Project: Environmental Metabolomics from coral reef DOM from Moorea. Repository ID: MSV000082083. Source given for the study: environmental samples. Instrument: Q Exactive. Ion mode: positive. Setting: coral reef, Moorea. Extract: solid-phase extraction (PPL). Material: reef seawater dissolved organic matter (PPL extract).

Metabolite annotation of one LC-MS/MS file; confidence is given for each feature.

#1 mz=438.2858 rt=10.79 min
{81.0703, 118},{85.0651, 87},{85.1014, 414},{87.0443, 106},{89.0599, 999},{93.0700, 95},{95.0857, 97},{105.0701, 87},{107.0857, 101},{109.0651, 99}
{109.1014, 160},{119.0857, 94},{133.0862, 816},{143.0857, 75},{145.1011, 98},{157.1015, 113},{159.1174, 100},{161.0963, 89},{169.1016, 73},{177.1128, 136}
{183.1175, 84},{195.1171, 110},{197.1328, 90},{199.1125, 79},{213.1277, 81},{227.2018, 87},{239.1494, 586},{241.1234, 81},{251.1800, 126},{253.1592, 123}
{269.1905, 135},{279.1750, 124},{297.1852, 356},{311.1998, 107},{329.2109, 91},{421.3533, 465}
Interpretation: Ion C24H40NO6+, likely [M+NH4]+ of C24H36O6; structure open.
Fragment ions: 329.2109 = C21H29O3+; 239.1494 = C10H23O6+; 227.2018 = C14H27O2+; 213.1277 = C15H17O+; 199.1125 = C14H15O+; 197.1328 = C15H17+; 195.1171 = C15H15+; 183.1175 = C14H15+; 169.1016 = C13H13+; 161.0963 = C11H13O+; 159.1174 = C12H15+; 157.1015 = C12H13+; 143.0857 = C11H11+; 119.0857 = C9H11+; 109.1014 = C8H13+; 109.0651 = C7H9O+; 107.0857 = C8H11+; 105.0701 = C8H9+; 95.0857 = C7H11+; 93.0700 = C7H9+; 87.0443 = C4H7O2+; 85.1014 = C6H13+; 85.0651 = C5H9O+; 81.0703 = C6H9+

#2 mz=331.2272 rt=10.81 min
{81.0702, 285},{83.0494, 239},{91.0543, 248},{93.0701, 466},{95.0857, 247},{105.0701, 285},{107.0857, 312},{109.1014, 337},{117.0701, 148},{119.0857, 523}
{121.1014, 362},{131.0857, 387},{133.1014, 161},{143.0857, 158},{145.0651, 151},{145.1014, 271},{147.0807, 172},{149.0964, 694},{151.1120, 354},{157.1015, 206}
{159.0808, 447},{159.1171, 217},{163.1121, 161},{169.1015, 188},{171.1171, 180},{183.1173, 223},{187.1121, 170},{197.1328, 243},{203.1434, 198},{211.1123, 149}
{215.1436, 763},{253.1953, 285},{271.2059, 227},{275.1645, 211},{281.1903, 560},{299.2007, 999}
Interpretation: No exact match. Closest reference: prostaglandin J2, CCCCCC(O)C=CC1=C(C=CCCCCC(=O)O)CCC1=O ([M+H-H2O]+ 317.2111), shifted by +14.0157 (+CH2). Ion formula C21H31O3+. The link is tentative.
Fragment ions: 299.2007 = C20H27O2+; 281.1903 = C20H25O+; 271.2059 = C19H27O+; 253.1953 = C19H25+; 215.1436 = C15H19O+; 203.1434 = C14H19O+; 197.1328 = C15H17+; 187.1121 = C13H15O+; 183.1173 = C14H15+; 171.1171 = C13H15+; 169.1015 = C13H13+; 159.1171 = C12H15+; 159.0808 = C11H11O+; 157.1015 = C12H13+; 149.0964 = C10H13O+; 147.0807 = C10H11O+; 145.0651 = C10H9O+; 143.0857 = C11H11+; 133.1014 = C10H13+; 131.0857 = C10H11+; 119.0857 = C9H11+; 117.0701 = C9H9+; 109.1014 = C8H13+; 107.0857 = C8H11+; 105.0701 = C8H9+; 95.0857 = C7H11+; 93.0701 = C7H9+; 91.0543 = C7H7+; 81.0702 = C6H9+

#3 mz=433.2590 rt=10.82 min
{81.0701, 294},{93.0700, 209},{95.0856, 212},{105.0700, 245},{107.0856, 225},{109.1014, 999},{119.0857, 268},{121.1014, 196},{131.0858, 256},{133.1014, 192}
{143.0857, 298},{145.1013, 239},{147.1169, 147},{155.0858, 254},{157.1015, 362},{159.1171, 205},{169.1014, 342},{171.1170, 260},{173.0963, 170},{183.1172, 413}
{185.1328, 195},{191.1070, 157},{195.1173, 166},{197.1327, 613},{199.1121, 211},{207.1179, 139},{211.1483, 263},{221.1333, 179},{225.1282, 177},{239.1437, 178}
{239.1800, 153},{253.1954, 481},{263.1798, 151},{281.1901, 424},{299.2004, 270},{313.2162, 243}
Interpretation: The ion is C25H37O6+.
Fragment ions: 313.2162 = C21H29O2+; 299.2004 = C20H27O2+; 281.1901 = C20H25O+; 253.1954 = C19H25+; 239.1800 = C18H23+; 239.1437 = C17H19O+; 225.1282 = C16H17O+; 221.1333 = C17H17+; 211.1483 = C16H19+; 207.1179 = C16H15+; 199.1121 = C14H15O+; 197.1327 = C15H17+; 195.1173 = C15H15+; 191.1070 = C12H15O2+; 185.1328 = C14H17+; 183.1172 = C14H15+; 173.0963 = C12H13O+; 171.1170 = C13H15+; 169.1014 = C13H13+; 159.1171 = C12H15+; 157.1015 = C12H13+; 155.0858 = C12H11+; 147.1169 = C11H15+; 143.0857 = C11H11+; 133.1014 = C10H13+; 131.0858 = C10H11+; 121.1014 = C9H13+; 119.0857 = C9H11+; 109.1014 = C8H13+; 107.0856 = C8H11+; 105.0700 = C8H9+; 95.0856 = C7H11+; 93.0700 = C7H9+; 81.0701 = C6H9+

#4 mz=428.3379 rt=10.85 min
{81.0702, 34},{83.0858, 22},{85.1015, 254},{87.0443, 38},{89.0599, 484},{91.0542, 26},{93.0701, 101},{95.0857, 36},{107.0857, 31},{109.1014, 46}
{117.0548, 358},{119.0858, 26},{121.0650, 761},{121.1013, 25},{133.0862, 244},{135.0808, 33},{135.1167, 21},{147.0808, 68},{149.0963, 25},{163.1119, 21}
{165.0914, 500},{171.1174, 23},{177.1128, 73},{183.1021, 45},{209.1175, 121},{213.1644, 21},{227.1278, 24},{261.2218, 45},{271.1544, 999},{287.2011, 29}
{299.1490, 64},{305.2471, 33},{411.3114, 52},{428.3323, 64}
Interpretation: The ion is C24H46NO5+.
Fragment ions: 411.3114 = C24H43O5+; 271.1544 = C14H23O5+; 209.1175 = C12H17O3+; 183.1021 = C10H15O3+; 165.0914 = C10H13O2+; 147.0808 = C10H11O+; 121.0650 = C8H9O+; 117.0548 = C5H9O3+; 109.1014 = C8H13+; 93.0701 = C7H9+; 85.1015 = C6H13+

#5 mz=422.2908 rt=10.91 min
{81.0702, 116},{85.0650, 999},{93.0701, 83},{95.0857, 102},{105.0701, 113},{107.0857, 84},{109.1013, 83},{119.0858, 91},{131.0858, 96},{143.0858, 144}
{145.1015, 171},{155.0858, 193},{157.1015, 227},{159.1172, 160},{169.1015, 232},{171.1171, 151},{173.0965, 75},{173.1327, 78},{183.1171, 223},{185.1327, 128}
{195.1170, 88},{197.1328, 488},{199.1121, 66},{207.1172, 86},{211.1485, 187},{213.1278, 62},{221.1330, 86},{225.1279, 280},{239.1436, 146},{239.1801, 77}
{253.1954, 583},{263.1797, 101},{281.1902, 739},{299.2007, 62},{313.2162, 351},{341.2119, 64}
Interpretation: Ion C24H40NO5+, likely [M+NH4]+ of C24H36O5; structure open.
Fragment ions: 341.2119 = C22H29O3+; 313.2162 = C21H29O2+; 225.1279 = C16H17O+; 221.1330 = C17H17+; 213.1278 = C15H17O+; 211.1485 = C16H19+; 207.1172 = C16H15+; 199.1121 = C14H15O+; 197.1328 = C15H17+; 195.1170 = C15H15+; 185.1327 = C14H17+; 183.1171 = C14H15+; 173.1327 = C13H17+; 173.0965 = C12H13O+; 171.1171 = C13H15+; 169.1015 = C13H13+; 159.1172 = C12H15+; 157.1015 = C12H13+; 155.0858 = C12H11+; 143.0858 = C11H11+; 131.0858 = C10H11+; 119.0858 = C9H11+; 109.1013 = C8H13+; 107.0857 = C8H11+; 105.0701 = C8H9+; 95.0857 = C7H11+; 93.0701 = C7H9+; 85.0650 = C5H9O+; 81.0702 = C6H9+

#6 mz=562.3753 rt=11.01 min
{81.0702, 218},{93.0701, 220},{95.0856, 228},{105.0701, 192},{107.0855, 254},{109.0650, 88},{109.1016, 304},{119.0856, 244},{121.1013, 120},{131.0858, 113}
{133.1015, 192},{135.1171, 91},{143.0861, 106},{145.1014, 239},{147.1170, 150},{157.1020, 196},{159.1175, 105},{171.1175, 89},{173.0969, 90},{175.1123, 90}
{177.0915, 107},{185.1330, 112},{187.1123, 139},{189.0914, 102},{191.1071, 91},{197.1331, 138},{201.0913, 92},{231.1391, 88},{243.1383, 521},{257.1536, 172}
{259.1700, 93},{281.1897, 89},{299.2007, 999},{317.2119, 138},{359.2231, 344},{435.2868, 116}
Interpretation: Ion C32H52NO7+, likely [M+NH4]+ of C32H48O7; structure open.
Fragment ions: 359.2231 = C22H31O4+; 317.2119 = C20H29O3+; 299.2007 = C20H27O2+; 281.1897 = C20H25O+; 259.1700 = C17H23O2+; 257.1536 = C17H21O2+; 243.1383 = C16H19O2+; 231.1391 = C15H19O2+; 201.0913 = C13H13O2+; 197.1331 = C15H17+; 191.1071 = C12H15O2+; 189.0914 = C12H13O2+; 187.1123 = C13H15O+; 185.1330 = C14H17+; 177.0915 = C11H13O2+; 175.1123 = C12H15O+; 173.0969 = C12H13O+; 171.1175 = C13H15+; 159.1175 = C12H15+; 157.1020 = C12H13+; 147.1170 = C11H15+; 143.0861 = C11H11+; 135.1171 = C10H15+; 133.1015 = C10H13+; 131.0858 = C10H11+; 121.1013 = C9H13+; 119.0856 = C9H11+; 109.1016 = C8H13+; 109.0650 = C7H9O+; 107.0855 = C8H11+; 105.0701 = C8H9+; 95.0856 = C7H11+; 93.0701 = C7H9+; 81.0702 = C6H9+

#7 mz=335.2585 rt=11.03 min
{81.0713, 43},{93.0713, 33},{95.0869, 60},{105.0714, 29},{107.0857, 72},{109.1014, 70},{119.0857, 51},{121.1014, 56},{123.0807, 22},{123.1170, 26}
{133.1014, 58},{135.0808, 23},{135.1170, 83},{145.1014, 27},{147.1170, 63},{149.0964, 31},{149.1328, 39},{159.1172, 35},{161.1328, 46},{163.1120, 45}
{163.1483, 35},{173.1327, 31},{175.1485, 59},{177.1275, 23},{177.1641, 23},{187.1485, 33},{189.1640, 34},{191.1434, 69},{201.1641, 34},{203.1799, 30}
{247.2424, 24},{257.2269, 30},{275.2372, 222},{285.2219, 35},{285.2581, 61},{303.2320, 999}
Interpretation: Level 3: related to the [M+H]+ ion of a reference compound, C=C1CCC2C(C)(C)CCCC2(C)C1CCC(=CC(=O)OC)COC(C)=O, with -C2H2O (-42.0106 Da). Ion C21H35O3+, neutral C21H34O3. The scaffold is a hypothesis.
Fragment ions: 303.2320 = C20H31O2+; 285.2219 = C20H29O+; 275.2372 = C19H31O+; 257.2269 = C19H29+; 201.1641 = C15H21+; 187.1485 = C14H19+; 175.1485 = C13H19+; 173.1327 = C13H17+; 163.1483 = C12H19+; 161.1328 = C12H17+; 159.1172 = C12H15+; 149.1328 = C11H17+; 147.1170 = C11H15+; 135.1170 = C10H15+; 135.0808 = C9H11O+; 133.1014 = C10H13+; 123.1170 = C9H15+; 123.0807 = C8H11O+; 121.1014 = C9H13+; 119.0857 = C9H11+; 109.1014 = C8H13+; 107.0857 = C8H11+

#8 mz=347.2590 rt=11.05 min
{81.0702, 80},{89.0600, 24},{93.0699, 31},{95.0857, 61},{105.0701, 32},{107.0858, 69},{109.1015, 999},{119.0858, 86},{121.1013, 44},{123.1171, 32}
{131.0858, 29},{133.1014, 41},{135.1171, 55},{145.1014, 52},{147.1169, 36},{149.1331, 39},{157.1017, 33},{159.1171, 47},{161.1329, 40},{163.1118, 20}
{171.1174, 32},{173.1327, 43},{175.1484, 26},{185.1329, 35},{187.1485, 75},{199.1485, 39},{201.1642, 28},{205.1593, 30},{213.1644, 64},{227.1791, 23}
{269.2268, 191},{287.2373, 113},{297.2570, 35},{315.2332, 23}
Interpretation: The ion is C22H35O3+. Class: Prenol lipids.
Fragment ions: 287.2373 = C20H31O+; 269.2268 = C20H29+; 213.1644 = C16H21+; 187.1485 = C14H19+; 173.1327 = C13H17+; 159.1171 = C12H15+; 135.1171 = C10H15+; 133.1014 = C10H13+; 121.1013 = C9H13+; 119.0858 = C9H11+; 109.1015 = C8H13+; 107.0858 = C8H11+; 95.0857 = C7H11+; 81.0702 = C6H9+

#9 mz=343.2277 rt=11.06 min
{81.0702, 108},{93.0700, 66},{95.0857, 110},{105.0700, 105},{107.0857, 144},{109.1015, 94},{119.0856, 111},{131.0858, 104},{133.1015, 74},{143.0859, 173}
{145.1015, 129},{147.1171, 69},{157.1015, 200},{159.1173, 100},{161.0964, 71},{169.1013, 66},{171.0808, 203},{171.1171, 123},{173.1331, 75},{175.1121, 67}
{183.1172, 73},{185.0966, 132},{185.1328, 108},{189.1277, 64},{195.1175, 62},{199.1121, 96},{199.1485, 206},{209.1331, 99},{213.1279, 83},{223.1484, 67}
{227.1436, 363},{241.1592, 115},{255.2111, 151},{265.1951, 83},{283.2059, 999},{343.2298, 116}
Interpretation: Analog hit: a known compound | CC(=O)OCC(=CC(=O)O)CCC1C(C=O)=CC(O)C2C(C)(C)CCCC12C | [M+H-2H2O]+ | delta -13.9793 | +H2 -O. That gives C22H31O3+. Treat the relationship as a lead only.
Fragment ions: 343.2298 = C22H31O3+ (precursor); 283.2059 = C20H27O+; 265.1951 = C20H25+; 255.2111 = C19H27+; 241.1592 = C17H21O+; 227.1436 = C16H19O+; 223.1484 = C17H19+; 213.1279 = C15H17O+; 209.1331 = C16H17+; 199.1485 = C15H19+; 199.1121 = C14H15O+; 195.1175 = C15H15+; 185.1328 = C14H17+; 185.0966 = C13H13O+; 183.1172 = C14H15+; 171.1171 = C13H15+; 169.1013 = C13H13+; 157.1015 = C12H13+; 147.1171 = C11H15+; 143.0859 = C11H11+; 119.0856 = C9H11+; 109.1015 = C8H13+; 107.0857 = C8H11+; 105.0700 = C8H9+; 95.0857 = C7H11+

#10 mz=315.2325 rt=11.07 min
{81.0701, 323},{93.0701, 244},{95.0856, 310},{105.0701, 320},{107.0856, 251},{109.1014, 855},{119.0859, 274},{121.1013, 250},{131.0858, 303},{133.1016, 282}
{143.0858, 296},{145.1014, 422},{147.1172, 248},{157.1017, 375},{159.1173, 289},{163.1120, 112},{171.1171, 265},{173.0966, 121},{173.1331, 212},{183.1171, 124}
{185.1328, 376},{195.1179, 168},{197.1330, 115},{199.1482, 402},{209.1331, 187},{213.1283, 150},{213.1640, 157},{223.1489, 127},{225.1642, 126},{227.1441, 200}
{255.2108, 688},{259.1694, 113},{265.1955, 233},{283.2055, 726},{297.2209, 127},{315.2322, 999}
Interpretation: The ion is C21H31O2+.
Fragment ions: 315.2322 = C21H31O2+ (precursor); 297.2209 = C21H29O+; 283.2055 = C20H27O+; 265.1955 = C20H25+; 259.1694 = C17H23O2+; 255.2108 = C19H27+; 227.1441 = C16H19O+; 225.1642 = C17H21+; 213.1640 = C16H21+; 213.1283 = C15H17O+; 199.1482 = C15H19+; 197.1330 = C15H17+; 185.1328 = C14H17+; 183.1171 = C14H15+; 173.1331 = C13H17+; 173.0966 = C12H13O+; 171.1171 = C13H15+; 163.1120 = C11H15O+; 159.1173 = C12H15+; 157.1017 = C12H13+; 147.1172 = C11H15+; 143.0858 = C11H11+; 133.1016 = C10H13+; 131.0858 = C10H11+; 121.1013 = C9H13+; 119.0859 = C9H11+; 109.1014 = C8H13+; 107.0856 = C8H11+; 105.0701 = C8H9+; 95.0856 = C7H11+; 93.0701 = C7H9+; 81.0701 = C6H9+

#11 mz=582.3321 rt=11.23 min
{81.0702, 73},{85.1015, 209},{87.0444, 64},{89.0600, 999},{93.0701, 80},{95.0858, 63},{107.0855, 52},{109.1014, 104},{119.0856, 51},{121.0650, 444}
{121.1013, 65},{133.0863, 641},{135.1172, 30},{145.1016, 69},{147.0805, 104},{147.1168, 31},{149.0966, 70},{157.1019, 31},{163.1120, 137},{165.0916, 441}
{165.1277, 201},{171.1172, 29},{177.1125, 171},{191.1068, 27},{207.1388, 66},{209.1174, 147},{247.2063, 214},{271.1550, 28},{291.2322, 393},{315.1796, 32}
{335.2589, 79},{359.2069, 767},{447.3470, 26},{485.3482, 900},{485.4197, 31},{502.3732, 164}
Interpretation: Ion C27H52NO10S+, likely [M+NH4]+ of C27H48O10S; structure open. Class: Benzene and substituted derivatives.
Fragment ions: 502.3732 = C27H52NO7+; 485.3482 = C27H49O7+; 359.2069 = C18H31O7+; 335.2589 = C21H35O3+; 291.2322 = C19H31O2+; 247.2063 = C17H27O+; 209.1174 = C12H17O3+; 207.1388 = C13H19O2+; 177.1125 = C8H17O4+; 165.1277 = C11H17O+; 165.0916 = C10H13O2+; 163.1120 = C11H15O+; 149.0966 = C10H13O+; 147.0805 = C10H11O+; 133.0863 = C6H13O3+; 121.1013 = C9H13+; 121.0650 = C8H9O+; 119.0856 = C9H11+; 109.1014 = C8H13+; 107.0855 = C8H11+; 95.0858 = C7H11+; 93.0701 = C7H9+; 89.0600 = C4H9O2+; 87.0444 = C4H7O2+; 85.1015 = C6H13+; 81.0702 = C6H9+
Possible structures for C27H48O10S [M+NH4]+ (probability): CCCCCCCCCc1ccc(OCCOCCOCCOCCOCCOCCOS(=O)(=O)O)cc1: 0.12; CCCCCCC(C)(C)c1ccc(OCCOCCOCCOCCOCCOCCOS(=O)(=O)O)cc1 (in silico): 0.04; not listed: 0.84

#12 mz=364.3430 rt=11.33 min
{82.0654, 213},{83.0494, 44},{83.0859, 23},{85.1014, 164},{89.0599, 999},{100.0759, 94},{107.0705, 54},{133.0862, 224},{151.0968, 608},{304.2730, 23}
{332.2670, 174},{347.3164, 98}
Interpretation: The ion is C20H46NO4+.
Fragment ions: 347.3164 = C20H43O4+; 151.0968 = C6H15O4+; 107.0705 = C4H11O3+; 85.1014 = C6H13+; 83.0494 = C5H7O+
